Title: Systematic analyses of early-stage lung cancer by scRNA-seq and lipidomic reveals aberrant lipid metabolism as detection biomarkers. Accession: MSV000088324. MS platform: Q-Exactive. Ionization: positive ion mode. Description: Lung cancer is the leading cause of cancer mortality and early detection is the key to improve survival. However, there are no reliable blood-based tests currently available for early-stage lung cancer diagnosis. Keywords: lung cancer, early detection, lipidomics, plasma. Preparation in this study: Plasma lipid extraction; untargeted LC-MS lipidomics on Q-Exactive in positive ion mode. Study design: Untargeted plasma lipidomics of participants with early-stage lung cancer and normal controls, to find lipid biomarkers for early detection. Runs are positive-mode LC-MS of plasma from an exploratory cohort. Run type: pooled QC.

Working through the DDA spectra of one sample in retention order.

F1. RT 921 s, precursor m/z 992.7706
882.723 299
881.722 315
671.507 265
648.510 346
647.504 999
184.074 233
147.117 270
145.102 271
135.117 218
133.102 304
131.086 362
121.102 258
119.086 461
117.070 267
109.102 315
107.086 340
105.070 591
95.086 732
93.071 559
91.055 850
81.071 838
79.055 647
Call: The ion is C65H102NO6+. Likely class: Glycerolipids.
Peak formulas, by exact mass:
79.055 C6H7+
81.071 C6H9+
91.055 C7H7+
93.071 C7H9+
95.086 C7H11+
105.070 C8H9+
107.086 C8H11+
109.102 C8H13+
117.070 C9H9+
119.086 C9H11+
121.102 C9H13+
131.086 C10H11+
133.102 C10H13+
135.117 C10H15+
145.102 C11H13+
147.117 C11H15+
184.074 C9H12O4+•
647.504 C43H67O4+
671.507 C45H67O4+
881.722 C63H93O2+
882.723 C62H92NO2+

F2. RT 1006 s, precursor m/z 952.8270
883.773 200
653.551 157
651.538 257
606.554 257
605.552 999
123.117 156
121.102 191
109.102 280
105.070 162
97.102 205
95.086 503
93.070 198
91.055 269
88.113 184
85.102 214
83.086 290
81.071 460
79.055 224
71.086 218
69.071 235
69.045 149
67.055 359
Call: Best ion formula, uncertain: C61H110NO6+.
Peak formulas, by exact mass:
67.055 C5H7+
69.071 C5H9+
71.086 C5H11+
79.055 C6H7+
81.071 C6H9+
83.086 C6H11+
85.102 C6H13+
91.055 C7H7+
93.070 C7H9+
95.086 C7H11+
97.102 C7H13+
105.070 C8H9+
109.102 C8H13+
121.102 C9H13+
123.117 C9H15+
605.552 C39H73O4+
651.538 C43H71O4+
653.551 C43H73O4+
883.773 C57H103O6+

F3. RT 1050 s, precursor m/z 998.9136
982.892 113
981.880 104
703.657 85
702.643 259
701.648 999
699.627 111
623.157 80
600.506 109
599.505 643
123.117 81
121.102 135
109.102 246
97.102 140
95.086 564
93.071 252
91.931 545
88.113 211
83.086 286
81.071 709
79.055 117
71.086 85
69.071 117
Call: The ion is C64H120NO6+. Likely class: Glycerolipids.
Peak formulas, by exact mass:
69.071 C5H9+
71.086 C5H11+
79.055 C6H7+
81.071 C6H9+
83.086 C6H11+
93.071 C7H9+
95.086 C7H11+
97.102 C7H13+
109.102 C8H13+
121.102 C9H13+
123.117 C9H15+
599.505 C39H67O4+
699.627 C46H83O4+
701.648 C46H85O4+
702.643 C45H84NO4+
982.892 C63H116NO6+

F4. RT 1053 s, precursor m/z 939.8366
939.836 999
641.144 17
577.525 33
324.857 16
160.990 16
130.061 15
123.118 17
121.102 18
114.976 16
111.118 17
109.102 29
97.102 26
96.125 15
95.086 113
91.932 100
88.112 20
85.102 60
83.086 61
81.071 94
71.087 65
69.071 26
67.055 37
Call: Best ion formula, uncertain: C59H112NaO6+.
Peak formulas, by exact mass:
67.055 C5H7+
69.071 C5H9+
71.087 C5H11+
81.071 C6H9+
83.086 C6H11+
85.102 C6H13+
95.086 C7H11+
97.102 C7H13+
109.102 C8H13+
111.118 C8H15+
121.102 C9H13+
123.118 C9H15+
577.525 C37H69O4+
939.836 C59H112NaO6+ precursor

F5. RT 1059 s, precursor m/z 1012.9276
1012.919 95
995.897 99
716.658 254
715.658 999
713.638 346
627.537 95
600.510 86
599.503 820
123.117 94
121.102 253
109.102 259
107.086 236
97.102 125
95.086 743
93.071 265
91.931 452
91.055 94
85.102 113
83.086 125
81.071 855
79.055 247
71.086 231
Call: The ion is C65H122NO6+. Likely class: Glycerolipids.
Peak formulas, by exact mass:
71.086 C5H11+
79.055 C6H7+
81.071 C6H9+
83.086 C6H11+
85.102 C6H13+
91.055 C7H7+
93.071 C7H9+
95.086 C7H11+
97.102 C7H13+
107.086 C8H11+
109.102 C8H13+
121.102 C9H13+
123.117 C9H15+
599.503 C39H67O4+
627.537 C41H71O4+
713.638 C46H83NO4+•
715.658 C47H87O4+
716.658 C46H86NO4+

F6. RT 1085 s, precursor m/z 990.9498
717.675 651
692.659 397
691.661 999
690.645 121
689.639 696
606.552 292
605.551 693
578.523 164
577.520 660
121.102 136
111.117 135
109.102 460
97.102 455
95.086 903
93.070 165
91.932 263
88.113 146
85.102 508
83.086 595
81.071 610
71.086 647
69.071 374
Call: The ion is C63H124NO6+. Likely class: Glycerolipids.
Peak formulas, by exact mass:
69.071 C5H9+
71.086 C5H11+
81.071 C6H9+
83.086 C6H11+
85.102 C6H13+
93.070 C7H9+
95.086 C7H11+
97.102 C7H13+
109.102 C8H13+
111.117 C8H15+
121.102 C9H13+
577.520 C37H69O4+
605.551 C39H73O4+
689.639 C44H83NO4+•
691.661 C45H87O4+
692.659 C44H86NO4+
717.675 C47H89O4+
